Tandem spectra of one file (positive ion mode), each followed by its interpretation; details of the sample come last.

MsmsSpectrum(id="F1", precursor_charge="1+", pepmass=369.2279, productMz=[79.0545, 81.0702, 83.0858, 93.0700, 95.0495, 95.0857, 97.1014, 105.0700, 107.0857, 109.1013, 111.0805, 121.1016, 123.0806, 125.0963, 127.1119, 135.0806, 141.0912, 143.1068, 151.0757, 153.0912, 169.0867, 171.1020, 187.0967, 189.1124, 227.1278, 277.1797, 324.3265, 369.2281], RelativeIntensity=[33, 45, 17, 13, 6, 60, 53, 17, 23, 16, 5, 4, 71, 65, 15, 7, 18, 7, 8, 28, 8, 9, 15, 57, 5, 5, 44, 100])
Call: The ion is C20H33O6+. Another ion of the same compound would help confirm this. RT = 11.4 min.
Peak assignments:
  79.0545 = C6H7+
  81.0702 = C6H9+
  83.0858 = C6H11+
  93.0700 = C7H9+
  95.0495 = C6H7O+
  95.0857 = C7H11+
  97.1014 = C7H13+
  105.0700 = C8H9+
  107.0857 = C8H11+
  109.1013 = C8H13+
  111.0805 = C7H11O+
  121.1016 = C9H13+
  123.0806 = C8H11O+
  125.0963 = C8H13O+
  127.1119 = C8H15O+
  135.0806 = C9H11O+
  141.0912 = C8H13O2+
  143.1068 = C8H15O2+
  151.0757 = C9H11O2+
  153.0912 = C9H13O2+
  169.0867 = C9H13O3+
  171.1020 = C9H15O3+
  187.0967 = C9H15O4+
  189.1124 = C9H17O4+
  227.1278 = C12H19O4+
  277.1797 = C17H25O3+ (loss of C3H8O3)
  369.2281 = C20H33O6+ (precursor)

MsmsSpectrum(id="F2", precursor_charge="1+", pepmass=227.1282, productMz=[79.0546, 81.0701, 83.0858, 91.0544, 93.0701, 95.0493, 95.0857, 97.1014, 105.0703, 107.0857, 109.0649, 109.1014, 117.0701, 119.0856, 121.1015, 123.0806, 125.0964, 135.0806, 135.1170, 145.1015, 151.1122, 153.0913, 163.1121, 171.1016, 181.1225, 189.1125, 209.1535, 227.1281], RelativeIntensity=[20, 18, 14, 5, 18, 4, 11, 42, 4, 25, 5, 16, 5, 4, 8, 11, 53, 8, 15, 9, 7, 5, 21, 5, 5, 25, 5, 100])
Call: The ion is C12H19O4+. RT = 11.0 min.
Peak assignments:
  79.0546 = C6H7+
  81.0701 = C6H9+
  83.0858 = C6H11+
  91.0544 = C7H7+
  93.0701 = C7H9+
  95.0493 = C6H7O+
  95.0857 = C7H11+
  97.1014 = C7H13+
  105.0703 = C8H9+
  107.0857 = C8H11+
  109.0649 = C7H9O+
  109.1014 = C8H13+
  117.0701 = C9H9+
  119.0856 = C9H11+
  121.1015 = C9H13+
  123.0806 = C8H11O+
  125.0964 = C8H13O+
  135.0806 = C9H11O+ (loss of C3H8O3)
  135.1170 = C10H15+ (loss of C2H4O4)
  145.1015 = C11H13+ (loss of CH6O4)
  151.1122 = C10H15O+ (loss of C2H4O3)
  153.0913 = C9H13O2+ (loss of C3H6O2)
  163.1121 = C11H15O+ (loss of CH2O2 + H2O)
  171.1016 = C9H15O3+ (loss of C3H4O)
  181.1225 = C11H17O2+ (loss of CH2O2)
  189.1125 = C9H17O4+ (loss of C3H2)
  227.1281 = C12H19O4+ (precursor)

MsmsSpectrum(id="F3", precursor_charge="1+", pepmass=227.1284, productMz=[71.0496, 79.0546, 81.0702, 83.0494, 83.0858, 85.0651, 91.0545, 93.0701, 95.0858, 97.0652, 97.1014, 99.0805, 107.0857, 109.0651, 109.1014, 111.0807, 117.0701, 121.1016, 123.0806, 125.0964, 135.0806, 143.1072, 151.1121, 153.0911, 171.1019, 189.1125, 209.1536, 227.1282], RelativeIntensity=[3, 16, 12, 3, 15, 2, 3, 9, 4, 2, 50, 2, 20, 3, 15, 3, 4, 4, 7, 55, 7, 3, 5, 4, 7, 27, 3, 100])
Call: The ion is C12H19O4+. May be an in-source fragment. RT = 11.5 min.
Peak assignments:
  71.0496 = C4H7O+
  79.0546 = C6H7+
  81.0702 = C6H9+
  83.0494 = C5H7O+
  83.0858 = C6H11+
  85.0651 = C5H9O+
  91.0545 = C7H7+
  93.0701 = C7H9+
  95.0858 = C7H11+
  97.1014 = C7H13+
  99.0805 = C6H11O+
  107.0857 = C8H11+
  109.0651 = C7H9O+
  109.1014 = C8H13+
  111.0807 = C7H11O+
  117.0701 = C9H9+
  121.1016 = C9H13+
  123.0806 = C8H11O+
  125.0964 = C8H13O+
  135.0806 = C9H11O+ (loss of C3H8O3)
  143.1072 = C8H15O2+ (loss of C4H4O2)
  151.1121 = C10H15O+ (loss of C2H4O3)
  153.0911 = C9H13O2+ (loss of C3H6O2)
  171.1019 = C9H15O3+ (loss of C3H4O)
  189.1125 = C9H17O4+ (loss of C3H2)
  227.1282 = C12H19O4+ (precursor)

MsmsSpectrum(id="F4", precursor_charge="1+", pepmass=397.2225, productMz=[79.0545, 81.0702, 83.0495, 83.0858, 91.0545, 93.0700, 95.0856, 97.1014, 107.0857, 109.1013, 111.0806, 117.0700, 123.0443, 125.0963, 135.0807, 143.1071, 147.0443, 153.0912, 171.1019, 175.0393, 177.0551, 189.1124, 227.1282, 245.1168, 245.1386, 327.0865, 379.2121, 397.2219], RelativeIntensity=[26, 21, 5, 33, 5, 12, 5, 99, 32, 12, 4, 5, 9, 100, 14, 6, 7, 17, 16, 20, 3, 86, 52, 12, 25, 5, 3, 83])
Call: Ion formula probably C21H33O7+. Another ion of the same compound would help confirm this. RT = 11.1 min.
Peak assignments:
  79.0545 = C6H7+
  81.0702 = C6H9+
  83.0495 = C5H7O+
  83.0858 = C6H11+
  91.0545 = C7H7+
  93.0700 = C7H9+
  95.0856 = C7H11+
  97.1014 = C7H13+
  107.0857 = C8H11+
  109.1013 = C8H13+
  117.0700 = C9H9+
  123.0443 = C7H7O2+
  125.0963 = C8H13O+
  135.0807 = C9H11O+
  143.1071 = C8H15O2+
  147.0443 = C9H7O2+
  153.0912 = C9H13O2+
  171.1019 = C9H15O3+
  175.0393 = C10H7O3+
  189.1124 = C9H17O4+
  227.1282 = C12H19O4+
  245.1386 = C12H21O5+
  397.2219 = C21H33O7+ (precursor)

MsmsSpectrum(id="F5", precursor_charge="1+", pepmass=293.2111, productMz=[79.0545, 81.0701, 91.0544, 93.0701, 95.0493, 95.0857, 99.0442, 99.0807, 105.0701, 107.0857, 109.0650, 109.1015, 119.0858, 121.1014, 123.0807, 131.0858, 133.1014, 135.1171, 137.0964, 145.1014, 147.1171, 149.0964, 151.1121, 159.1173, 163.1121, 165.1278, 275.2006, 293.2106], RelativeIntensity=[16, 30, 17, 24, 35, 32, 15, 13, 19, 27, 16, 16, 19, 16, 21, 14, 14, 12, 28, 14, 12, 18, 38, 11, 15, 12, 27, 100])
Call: The ion is C18H29O3+. RT = 11.4 min.
Peak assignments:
  79.0545 = C6H7+
  81.0701 = C6H9+
  91.0544 = C7H7+
  93.0701 = C7H9+
  95.0493 = C6H7O+
  95.0857 = C7H11+
  99.0442 = C5H7O2+
  99.0807 = C6H11O+
  105.0701 = C8H9+
  107.0857 = C8H11+
  109.0650 = C7H9O+
  109.1015 = C8H13+
  119.0858 = C9H11+
  121.1014 = C9H13+
  123.0807 = C8H11O+
  131.0858 = C10H11+
  133.1014 = C10H13+
  135.1171 = C10H15+
  137.0964 = C9H13O+
  145.1014 = C11H13+
  147.1171 = C11H15+
  149.0964 = C10H13O+
  151.1121 = C10H15O+
  159.1173 = C12H15+
  163.1121 = C11H15O+
  165.1278 = C11H17O+
  275.2006 = C18H27O2+ (loss of H2O)
  293.2106 = C18H29O3+ (precursor)

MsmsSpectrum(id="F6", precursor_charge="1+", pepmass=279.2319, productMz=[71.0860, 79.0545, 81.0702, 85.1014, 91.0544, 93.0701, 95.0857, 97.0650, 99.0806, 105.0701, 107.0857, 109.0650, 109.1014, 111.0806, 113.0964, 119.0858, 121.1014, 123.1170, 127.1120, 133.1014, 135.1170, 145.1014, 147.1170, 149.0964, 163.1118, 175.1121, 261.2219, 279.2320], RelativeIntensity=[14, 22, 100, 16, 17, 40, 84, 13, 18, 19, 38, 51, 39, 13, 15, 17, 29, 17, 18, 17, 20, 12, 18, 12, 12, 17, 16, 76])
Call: The ion is C18H31O2+. RT = 11.4 min.
Peak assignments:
  71.0860 = C5H11+
  79.0545 = C6H7+
  81.0702 = C6H9+
  85.1014 = C6H13+
  91.0544 = C7H7+
  93.0701 = C7H9+
  95.0857 = C7H11+
  97.0650 = C6H9O+
  99.0806 = C6H11O+
  105.0701 = C8H9+
  107.0857 = C8H11+
  109.0650 = C7H9O+
  109.1014 = C8H13+
  111.0806 = C7H11O+
  113.0964 = C7H13O+
  119.0858 = C9H11+
  121.1014 = C9H13+
  123.1170 = C9H15+
  127.1120 = C8H15O+
  133.1014 = C10H13+
  135.1170 = C10H15+
  145.1014 = C11H13+
  147.1170 = C11H15+
  149.0964 = C10H13O+
  163.1118 = C11H15O+
  261.2219 = C18H29O+ (loss of H2O)
  279.2320 = C18H31O2+ (precursor)

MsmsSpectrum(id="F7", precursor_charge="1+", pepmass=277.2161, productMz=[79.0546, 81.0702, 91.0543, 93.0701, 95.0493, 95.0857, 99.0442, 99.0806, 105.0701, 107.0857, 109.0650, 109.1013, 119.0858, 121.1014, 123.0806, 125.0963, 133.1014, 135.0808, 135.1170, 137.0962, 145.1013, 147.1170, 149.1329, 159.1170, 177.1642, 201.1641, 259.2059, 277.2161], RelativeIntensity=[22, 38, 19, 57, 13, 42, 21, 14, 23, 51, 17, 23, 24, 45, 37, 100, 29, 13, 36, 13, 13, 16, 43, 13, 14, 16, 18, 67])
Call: The ion is C18H29O2+. RT = 11.0 min.
Peak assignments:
  79.0546 = C6H7+
  81.0702 = C6H9+
  91.0543 = C7H7+
  93.0701 = C7H9+
  95.0493 = C6H7O+
  95.0857 = C7H11+
  99.0442 = C5H7O2+
  99.0806 = C6H11O+
  105.0701 = C8H9+
  107.0857 = C8H11+
  109.0650 = C7H9O+
  109.1013 = C8H13+
  119.0858 = C9H11+
  121.1014 = C9H13+
  123.0806 = C8H11O+
  125.0963 = C8H13O+
  133.1014 = C10H13+
  135.0808 = C9H11O+
  135.1170 = C10H15+
  137.0962 = C9H13O+
  145.1013 = C11H13+
  147.1170 = C11H15+
  149.1329 = C11H17+
  159.1170 = C12H15+
  177.1642 = C13H21+
  201.1641 = C15H21+ (loss of C3H8O2)
  259.2059 = C18H27O+ (loss of H2O)
  277.2161 = C18H29O2+ (precursor)

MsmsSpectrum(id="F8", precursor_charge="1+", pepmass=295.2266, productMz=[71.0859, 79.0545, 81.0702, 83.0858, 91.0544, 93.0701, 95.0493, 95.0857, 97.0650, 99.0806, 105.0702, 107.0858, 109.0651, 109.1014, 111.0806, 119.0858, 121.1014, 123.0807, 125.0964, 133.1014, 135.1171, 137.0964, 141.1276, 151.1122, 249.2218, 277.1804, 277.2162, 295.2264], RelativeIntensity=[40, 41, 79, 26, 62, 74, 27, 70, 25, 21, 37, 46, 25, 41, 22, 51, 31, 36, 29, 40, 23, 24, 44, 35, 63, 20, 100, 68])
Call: The ion is C18H31O3+. RT = 11.6 min.
Peak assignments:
  71.0859 = C5H11+
  79.0545 = C6H7+
  81.0702 = C6H9+
  83.0858 = C6H11+
  91.0544 = C7H7+
  93.0701 = C7H9+
  95.0493 = C6H7O+
  95.0857 = C7H11+
  97.0650 = C6H9O+
  99.0806 = C6H11O+
  105.0702 = C8H9+
  107.0858 = C8H11+
  109.0651 = C7H9O+
  109.1014 = C8H13+
  111.0806 = C7H11O+
  119.0858 = C9H11+
  121.1014 = C9H13+
  123.0807 = C8H11O+
  125.0964 = C8H13O+
  133.1014 = C10H13+
  135.1171 = C10H15+
  137.0964 = C9H13O+
  141.1276 = C9H17O+
  151.1122 = C10H15O+
  249.2218 = C17H29O+ (loss of CH2O2)
  277.2162 = C18H29O2+ (loss of H2O)
  295.2264 = C18H31O3+ (precursor)

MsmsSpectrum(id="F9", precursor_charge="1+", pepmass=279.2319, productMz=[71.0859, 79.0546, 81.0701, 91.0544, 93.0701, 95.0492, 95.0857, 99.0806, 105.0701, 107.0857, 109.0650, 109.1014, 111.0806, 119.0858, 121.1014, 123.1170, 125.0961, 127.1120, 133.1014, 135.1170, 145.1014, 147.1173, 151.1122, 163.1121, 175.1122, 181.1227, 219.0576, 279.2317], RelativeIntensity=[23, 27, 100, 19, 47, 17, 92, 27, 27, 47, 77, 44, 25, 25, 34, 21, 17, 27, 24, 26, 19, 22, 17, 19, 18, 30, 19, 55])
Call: The ion is C18H31O2+. RT = 11.2 min.
Peak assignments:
  71.0859 = C5H11+
  79.0546 = C6H7+
  81.0701 = C6H9+
  91.0544 = C7H7+
  93.0701 = C7H9+
  95.0492 = C6H7O+
  95.0857 = C7H11+
  99.0806 = C6H11O+
  105.0701 = C8H9+
  107.0857 = C8H11+
  109.0650 = C7H9O+
  109.1014 = C8H13+
  111.0806 = C7H11O+
  119.0858 = C9H11+
  121.1014 = C9H13+
  123.1170 = C9H15+
  125.0961 = C8H13O+
  127.1120 = C8H15O+
  133.1014 = C10H13+
  135.1170 = C10H15+
  145.1014 = C11H13+
  147.1173 = C11H15+
  151.1122 = C10H15O+
  163.1121 = C11H15O+
  181.1227 = C11H17O2+ (loss of C7H14)
  279.2317 = C18H31O2+ (precursor)

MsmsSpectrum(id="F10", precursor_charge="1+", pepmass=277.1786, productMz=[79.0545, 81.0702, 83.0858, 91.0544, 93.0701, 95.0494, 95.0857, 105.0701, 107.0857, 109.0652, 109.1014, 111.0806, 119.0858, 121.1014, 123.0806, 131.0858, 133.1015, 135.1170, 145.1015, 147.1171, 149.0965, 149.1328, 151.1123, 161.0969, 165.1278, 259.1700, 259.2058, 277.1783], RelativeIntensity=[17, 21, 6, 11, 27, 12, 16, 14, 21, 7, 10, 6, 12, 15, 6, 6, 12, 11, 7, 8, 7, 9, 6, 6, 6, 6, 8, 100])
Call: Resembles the [M+H-H2O]+ spectrum of FA 18:4;O (m/z 275.2006); the precursor differs by +O -CH2. (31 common, 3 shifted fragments) Ion formula C17H25O3+. The scaffold is a hypothesis. RT = 11.3 min.
Peak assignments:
  79.0545 = C6H7+
  81.0702 = C6H9+
  83.0858 = C6H11+
  91.0544 = C7H7+
  93.0701 = C7H9+
  95.0494 = C6H7O+
  95.0857 = C7H11+
  105.0701 = C8H9+
  107.0857 = C8H11+
  109.0652 = C7H9O+
  109.1014 = C8H13+
  111.0806 = C7H11O+
  119.0858 = C9H11+
  121.1014 = C9H13+
  123.0806 = C8H11O+
  131.0858 = C10H11+
  133.1015 = C10H13+
  135.1170 = C10H15+
  145.1015 = C11H13+
  147.1171 = C11H15+
  149.0965 = C10H13O+
  161.0969 = C11H13O+
  259.1700 = C17H23O2+ (loss of H2O)
  277.1783 = C17H25O3+ (precursor)

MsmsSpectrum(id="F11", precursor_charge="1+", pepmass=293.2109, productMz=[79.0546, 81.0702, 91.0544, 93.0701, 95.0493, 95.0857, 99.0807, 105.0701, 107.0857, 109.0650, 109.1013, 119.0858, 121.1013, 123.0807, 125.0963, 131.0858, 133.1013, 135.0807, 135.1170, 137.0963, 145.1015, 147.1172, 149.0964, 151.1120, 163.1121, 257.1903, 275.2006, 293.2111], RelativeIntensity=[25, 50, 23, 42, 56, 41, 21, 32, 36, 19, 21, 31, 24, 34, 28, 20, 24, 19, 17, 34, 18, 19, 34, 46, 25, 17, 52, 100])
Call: The ion is C18H29O3+. Class: Fatty Acyls. RT = 11.1 min.
Peak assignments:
  79.0546 = C6H7+
  81.0702 = C6H9+
  91.0544 = C7H7+
  93.0701 = C7H9+
  95.0493 = C6H7O+
  95.0857 = C7H11+
  99.0807 = C6H11O+
  105.0701 = C8H9+
  107.0857 = C8H11+
  109.0650 = C7H9O+
  109.1013 = C8H13+
  119.0858 = C9H11+
  121.1013 = C9H13+
  123.0807 = C8H11O+
  125.0963 = C8H13O+
  131.0858 = C10H11+
  133.1013 = C10H13+
  135.0807 = C9H11O+
  135.1170 = C10H15+
  137.0963 = C9H13O+
  145.1015 = C11H13+
  147.1172 = C11H15+
  149.0964 = C10H13O+
  151.1120 = C10H15O+
  163.1121 = C11H15O+
  257.1903 = C18H25O+ (loss of 2 H2O)
  275.2006 = C18H27O2+ (loss of H2O)
  293.2111 = C18H29O3+ (precursor)

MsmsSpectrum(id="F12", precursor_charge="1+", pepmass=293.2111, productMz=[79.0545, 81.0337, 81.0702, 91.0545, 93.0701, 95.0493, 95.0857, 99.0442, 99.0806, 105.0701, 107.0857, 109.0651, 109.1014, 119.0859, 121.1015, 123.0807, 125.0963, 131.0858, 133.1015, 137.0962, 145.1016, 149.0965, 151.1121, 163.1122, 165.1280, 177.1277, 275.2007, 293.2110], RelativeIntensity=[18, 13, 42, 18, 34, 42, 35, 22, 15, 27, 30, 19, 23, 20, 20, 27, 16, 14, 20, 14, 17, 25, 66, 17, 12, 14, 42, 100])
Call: The ion is C18H29O3+. RT = 11.3 min.
Peak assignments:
  79.0545 = C6H7+
  81.0337 = C5H5O+
  81.0702 = C6H9+
  91.0545 = C7H7+
  93.0701 = C7H9+
  95.0493 = C6H7O+
  95.0857 = C7H11+
  99.0442 = C5H7O2+
  99.0806 = C6H11O+
  105.0701 = C8H9+
  107.0857 = C8H11+
  109.0651 = C7H9O+
  109.1014 = C8H13+
  119.0859 = C9H11+
  121.1015 = C9H13+
  123.0807 = C8H11O+
  125.0963 = C8H13O+
  131.0858 = C10H11+
  133.1015 = C10H13+
  137.0962 = C9H13O+
  145.1016 = C11H13+
  149.0965 = C10H13O+
  151.1121 = C10H15O+
  163.1122 = C11H15O+
  165.1280 = C11H17O+
  177.1277 = C12H17O+
  275.2007 = C18H27O2+ (loss of H2O)
  293.2110 = C18H29O3+ (precursor)

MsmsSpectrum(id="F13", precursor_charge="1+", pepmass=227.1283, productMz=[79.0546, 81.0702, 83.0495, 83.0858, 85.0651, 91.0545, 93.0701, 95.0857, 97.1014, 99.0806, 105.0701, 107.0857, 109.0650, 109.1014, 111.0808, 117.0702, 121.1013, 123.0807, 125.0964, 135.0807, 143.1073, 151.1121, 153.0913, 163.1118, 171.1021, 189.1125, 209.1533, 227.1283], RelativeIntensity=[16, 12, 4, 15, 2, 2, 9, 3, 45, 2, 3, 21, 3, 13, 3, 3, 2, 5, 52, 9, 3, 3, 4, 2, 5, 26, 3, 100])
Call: The ion is C12H19O4+. RT = 11.2 min.
Peak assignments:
  79.0546 = C6H7+
  81.0702 = C6H9+
  83.0495 = C5H7O+
  83.0858 = C6H11+
  85.0651 = C5H9O+
  91.0545 = C7H7+
  93.0701 = C7H9+
  95.0857 = C7H11+
  97.1014 = C7H13+
  99.0806 = C6H11O+
  105.0701 = C8H9+
  107.0857 = C8H11+
  109.0650 = C7H9O+
  109.1014 = C8H13+
  111.0808 = C7H11O+
  117.0702 = C9H9+
  121.1013 = C9H13+
  123.0807 = C8H11O+
  125.0964 = C8H13O+
  135.0807 = C9H11O+ (loss of C3H8O3)
  143.1073 = C8H15O2+ (loss of C4H4O2)
  151.1121 = C10H15O+ (loss of C2H4O3)
  153.0913 = C9H13O2+ (loss of C3H6O2)
  163.1118 = C11H15O+ (loss of CH2O2 + H2O)
  171.1021 = C9H15O3+ (loss of C3H4O)
  189.1125 = C9H17O4+ (loss of C3H2)
  227.1283 = C12H19O4+ (precursor)

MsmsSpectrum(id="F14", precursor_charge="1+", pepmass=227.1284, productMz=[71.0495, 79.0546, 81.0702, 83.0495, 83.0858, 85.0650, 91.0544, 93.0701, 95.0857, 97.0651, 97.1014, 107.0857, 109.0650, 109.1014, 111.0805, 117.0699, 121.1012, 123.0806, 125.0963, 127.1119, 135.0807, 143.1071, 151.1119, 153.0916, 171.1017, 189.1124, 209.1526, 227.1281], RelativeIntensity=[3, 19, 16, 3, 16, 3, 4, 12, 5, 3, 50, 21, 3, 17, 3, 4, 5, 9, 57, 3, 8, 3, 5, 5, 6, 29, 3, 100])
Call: The ion is C12H19O4+. RT = 11.3 min.
Peak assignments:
  71.0495 = C4H7O+
  79.0546 = C6H7+
  81.0702 = C6H9+
  83.0495 = C5H7O+
  83.0858 = C6H11+
  85.0650 = C5H9O+
  91.0544 = C7H7+
  93.0701 = C7H9+
  95.0857 = C7H11+
  97.0651 = C6H9O+
  97.1014 = C7H13+
  107.0857 = C8H11+
  109.0650 = C7H9O+
  109.1014 = C8H13+
  111.0805 = C7H11O+
  117.0699 = C9H9+
  121.1012 = C9H13+
  123.0806 = C8H11O+
  125.0963 = C8H13O+
  127.1119 = C8H15O+
  135.0807 = C9H11O+ (loss of C3H8O3)
  143.1071 = C8H15O2+ (loss of C4H4O2)
  151.1119 = C10H15O+ (loss of C2H4O3)
  153.0916 = C9H13O2+ (loss of C3H6O2)
  171.1017 = C9H15O3+ (loss of C3H4O)
  189.1124 = C9H17O4+ (loss of C3H2)
  227.1281 = C12H19O4+ (precursor)

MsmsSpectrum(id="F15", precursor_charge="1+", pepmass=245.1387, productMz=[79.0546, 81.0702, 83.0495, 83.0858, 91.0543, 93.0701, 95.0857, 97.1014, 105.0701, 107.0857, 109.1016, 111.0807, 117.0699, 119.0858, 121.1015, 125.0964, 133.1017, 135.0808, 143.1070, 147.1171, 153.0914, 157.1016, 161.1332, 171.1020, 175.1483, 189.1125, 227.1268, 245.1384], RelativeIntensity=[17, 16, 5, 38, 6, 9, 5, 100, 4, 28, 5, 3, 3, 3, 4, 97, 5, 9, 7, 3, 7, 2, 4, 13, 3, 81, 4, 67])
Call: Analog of Diethyl 2-methyl-3-oxosuccinate (CCOC(=O)C(=O)C(C)C(=O)OCC); mass difference +42.0470, +C3H6. 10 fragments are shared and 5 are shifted. So [M+H]+ of C12H20O5. The formula is firmer than the structure. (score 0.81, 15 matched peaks). RT = 11.6 min.
Peak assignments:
  79.0546 = C6H7+
  81.0702 = C6H9+
  83.0858 = C6H11+
  93.0701 = C7H9+
  97.1014 = C7H13+
  107.0857 = C8H11+
  109.1016 = C8H13+
  111.0807 = C7H11O+
  121.1015 = C9H13+
  125.0964 = C8H13O+
  135.0808 = C9H11O+
  153.0914 = C9H13O2+ (loss of C3H8O3)
  171.1020 = C9H15O3+ (loss of C3H6O2)
  189.1125 = C9H17O4+ (loss of C3H4O)
  245.1384 = C12H21O5+ (precursor)

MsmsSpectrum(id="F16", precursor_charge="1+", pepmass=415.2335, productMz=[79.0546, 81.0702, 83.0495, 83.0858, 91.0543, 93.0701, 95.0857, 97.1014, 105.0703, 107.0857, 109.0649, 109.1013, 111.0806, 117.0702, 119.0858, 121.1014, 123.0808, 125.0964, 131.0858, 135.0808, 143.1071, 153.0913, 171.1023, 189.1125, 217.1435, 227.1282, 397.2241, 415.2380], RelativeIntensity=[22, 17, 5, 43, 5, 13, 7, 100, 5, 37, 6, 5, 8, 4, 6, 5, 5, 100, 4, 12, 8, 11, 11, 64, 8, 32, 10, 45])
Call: The ion is C21H35O8+. RT = 11.0 min.
Peak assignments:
  79.0546 = C6H7+
  81.0702 = C6H9+
  83.0495 = C5H7O+
  83.0858 = C6H11+
  91.0543 = C7H7+
  93.0701 = C7H9+
  95.0857 = C7H11+
  97.1014 = C7H13+
  105.0703 = C8H9+
  107.0857 = C8H11+
  109.0649 = C7H9O+
  109.1013 = C8H13+
  111.0806 = C7H11O+
  117.0702 = C9H9+
  119.0858 = C9H11+
  121.1014 = C9H13+
  123.0808 = C8H11O+
  125.0964 = C8H13O+
  135.0808 = C9H11O+
  143.1071 = C8H15O2+
  153.0913 = C9H13O2+
  171.1023 = C9H15O3+
  189.1125 = C9H17O4+
  217.1435 = C11H21O4+
  227.1282 = C12H19O4+
  397.2241 = C21H33O7+ (loss of H2O)
  415.2380 = C21H35O8+ (precursor)

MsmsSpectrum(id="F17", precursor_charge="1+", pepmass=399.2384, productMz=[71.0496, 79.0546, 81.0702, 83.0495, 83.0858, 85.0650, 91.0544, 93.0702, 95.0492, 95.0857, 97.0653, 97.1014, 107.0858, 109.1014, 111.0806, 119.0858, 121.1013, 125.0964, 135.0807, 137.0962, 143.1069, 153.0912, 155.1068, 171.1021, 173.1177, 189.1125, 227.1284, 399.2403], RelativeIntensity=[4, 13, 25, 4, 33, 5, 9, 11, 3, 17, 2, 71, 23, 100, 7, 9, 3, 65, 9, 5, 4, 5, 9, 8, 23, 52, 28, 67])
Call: The ion is C21H35O7+. May be an in-source fragment. RT = 11.5 min.
Peak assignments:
  71.0496 = C4H7O+
  79.0546 = C6H7+
  81.0702 = C6H9+
  83.0858 = C6H11+
  85.0650 = C5H9O+
  91.0544 = C7H7+
  93.0702 = C7H9+
  95.0857 = C7H11+
  97.1014 = C7H13+
  107.0858 = C8H11+
  109.1014 = C8H13+
  111.0806 = C7H11O+
  119.0858 = C9H11+
  125.0964 = C8H13O+
  135.0807 = C9H11O+
  137.0962 = C9H13O+
  143.1069 = C8H15O2+
  153.0912 = C9H13O2+
  155.1068 = C9H15O2+
  171.1021 = C9H15O3+
  173.1177 = C9H17O3+
  189.1125 = C9H17O4+
  227.1284 = C12H19O4+
  399.2403 = C21H35O7+ (precursor)

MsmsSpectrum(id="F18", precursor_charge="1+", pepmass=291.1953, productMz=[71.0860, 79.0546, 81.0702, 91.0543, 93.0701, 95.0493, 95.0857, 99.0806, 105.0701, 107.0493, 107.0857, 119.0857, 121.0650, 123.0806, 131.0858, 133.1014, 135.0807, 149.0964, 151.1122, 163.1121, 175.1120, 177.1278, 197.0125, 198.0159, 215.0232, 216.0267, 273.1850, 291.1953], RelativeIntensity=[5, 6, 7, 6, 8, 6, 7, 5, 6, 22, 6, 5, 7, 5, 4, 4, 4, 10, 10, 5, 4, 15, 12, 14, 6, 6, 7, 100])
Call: The ion is C18H27O3+. RT = 11.6 min.
Peak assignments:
  71.0860 = C5H11+
  79.0546 = C6H7+
  81.0702 = C6H9+
  91.0543 = C7H7+
  93.0701 = C7H9+
  95.0493 = C6H7O+
  95.0857 = C7H11+
  99.0806 = C6H11O+
  105.0701 = C8H9+
  107.0493 = C7H7O+
  107.0857 = C8H11+
  119.0857 = C9H11+
  121.0650 = C8H9O+
  123.0806 = C8H11O+
  131.0858 = C10H11+
  133.1014 = C10H13+
  135.0807 = C9H11O+
  149.0964 = C10H13O+
  151.1122 = C10H15O+
  163.1121 = C11H15O+
  175.1120 = C12H15O+
  177.1278 = C12H17O+
  273.1850 = C18H25O2+ (loss of H2O)
  291.1953 = C18H27O3+ (precursor)

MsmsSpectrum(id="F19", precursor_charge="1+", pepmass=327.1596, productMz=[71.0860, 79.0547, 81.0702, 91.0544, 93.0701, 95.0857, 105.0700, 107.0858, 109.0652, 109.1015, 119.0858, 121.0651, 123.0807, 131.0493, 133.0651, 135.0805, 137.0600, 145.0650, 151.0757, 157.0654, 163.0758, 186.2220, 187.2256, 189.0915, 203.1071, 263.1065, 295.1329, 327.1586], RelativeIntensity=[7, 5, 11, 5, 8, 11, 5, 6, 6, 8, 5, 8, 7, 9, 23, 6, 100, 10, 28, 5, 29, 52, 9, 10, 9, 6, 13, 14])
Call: The ion is C20H23O4+. RT = 11.1 min.
Ranked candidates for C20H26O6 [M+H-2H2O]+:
  Secoisolariciresinol, COc1cc(CC(CO)C(CO)Cc2ccc(O)c(OC)c2)ccc1O 0.30
  none of these 0.70
Peak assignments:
  71.0860 = C5H11+
  79.0547 = C6H7+
  81.0702 = C6H9+
  91.0544 = C7H7+
  93.0701 = C7H9+
  95.0857 = C7H11+
  105.0700 = C8H9+
  107.0858 = C8H11+
  109.0652 = C7H9O+
  109.1015 = C8H13+
  119.0858 = C9H11+
  121.0651 = C8H9O+
  123.0807 = C8H11O+
  131.0493 = C9H7O+
  133.0651 = C9H9O+
  135.0805 = C9H11O+
  137.0600 = C8H9O2+
  145.0650 = C10H9O+
  151.0757 = C9H11O2+
  157.0654 = C11H9O+
  163.0758 = C10H11O2+
  189.0915 = C12H13O2+
  203.1071 = C13H15O2+
  263.1065 = C18H15O2+ (loss of C2H8O2)
  295.1329 = C19H19O3+ (loss of CH4O)
  327.1586 = C20H23O4+ (precursor)

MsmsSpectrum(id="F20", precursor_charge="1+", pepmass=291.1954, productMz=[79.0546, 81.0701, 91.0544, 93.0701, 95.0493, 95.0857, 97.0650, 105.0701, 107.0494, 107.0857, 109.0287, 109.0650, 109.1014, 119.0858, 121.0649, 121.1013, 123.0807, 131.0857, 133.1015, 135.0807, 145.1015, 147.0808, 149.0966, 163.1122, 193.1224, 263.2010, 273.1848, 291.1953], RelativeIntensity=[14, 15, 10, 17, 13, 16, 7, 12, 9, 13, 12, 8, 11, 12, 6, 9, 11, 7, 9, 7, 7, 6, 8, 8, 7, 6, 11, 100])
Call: Level 3: related to the [M+H-H2O]+ ion of FA 18:4+1O, CCC=CCC1C(=O)C=CC1CCCCCCCC(=O)O, with +O (+15.9949 Da). 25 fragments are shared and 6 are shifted. That gives C18H27O3+. The link is tentative. RT = 11.3 min.
Peak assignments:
  79.0546 = C6H7+
  81.0701 = C6H9+
  91.0544 = C7H7+
  93.0701 = C7H9+
  95.0493 = C6H7O+
  95.0857 = C7H11+
  97.0650 = C6H9O+
  105.0701 = C8H9+
  107.0494 = C7H7O+
  107.0857 = C8H11+
  109.0650 = C7H9O+
  109.1014 = C8H13+
  119.0858 = C9H11+
  121.0649 = C8H9O+
  121.1013 = C9H13+
  123.0807 = C8H11O+
  131.0857 = C10H11+
  133.1015 = C10H13+
  135.0807 = C9H11O+
  145.1015 = C11H13+
  147.0808 = C10H11O+
  149.0966 = C10H13O+
  163.1122 = C11H15O+
  263.2010 = C17H27O2+ (loss of CO)
  273.1848 = C18H25O2+ (loss of H2O)
  291.1953 = C18H27O3+ (precursor)

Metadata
Organism: Solanum lycopersicum
MS platform: Q Exactive
Extract: methanol-water (1:1)
Method: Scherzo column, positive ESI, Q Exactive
Material: Placenta
Project: Tomato Endophyte Positive Mode
